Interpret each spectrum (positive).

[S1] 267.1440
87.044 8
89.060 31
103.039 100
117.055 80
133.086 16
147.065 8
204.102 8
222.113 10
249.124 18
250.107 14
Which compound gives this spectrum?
Likely formula C11H22O7 ([M+H]+, ion C11H23O7+). RT = 186 s.
Fragment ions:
- m/z 87.044 C4H7O2+
- m/z 89.060 C4H9O2+
- m/z 103.039 C4H7O3+
- m/z 117.055 C5H9O3+
- m/z 133.086 C6H13O3+
- m/z 147.065 C6H11O4+

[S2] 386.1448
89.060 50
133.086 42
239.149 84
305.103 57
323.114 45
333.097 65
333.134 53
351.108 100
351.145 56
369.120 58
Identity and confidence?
Likely formula C17H20O9 ([M+NH4]+, ion C17H24NO9+). RT = 184 s.
Fragment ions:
- m/z 89.060 C4H9O2+
- m/z 133.086 C6H13O3+
- m/z 305.103 C16H17O6+ (loss of CH7NO3)
- m/z 323.114 C16H19O7+ (loss of CH5NO2)
- m/z 333.097 C17H17O7+ (loss of 2 H2O + NH3)
- m/z 351.108 C17H19O8+ (loss of H2O + NH3)

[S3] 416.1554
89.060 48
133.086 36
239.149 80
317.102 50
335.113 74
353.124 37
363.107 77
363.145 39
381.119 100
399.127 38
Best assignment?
The ion is C18H26NO10+. RT = 186 s.
Fragment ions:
- m/z 89.060 C4H9O2+
- m/z 133.086 C6H13O3+
- m/z 317.102 C17H17O6+ (loss of CH9NO4)
- m/z 335.113 C17H19O7+ (loss of CH7NO3)
- m/z 353.124 C17H21O8+ (loss of CH5NO2)
- m/z 363.107 C18H19O8+ (loss of 2 H2O + NH3)
- m/z 381.119 C18H21O9+ (loss of H2O + NH3)

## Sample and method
Source given for the study: Ocean Environmental Samples
Instrument: Q Exactive
Sample metadata: method: Q Exactive
Title: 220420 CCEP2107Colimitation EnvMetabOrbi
Tags: Ocean
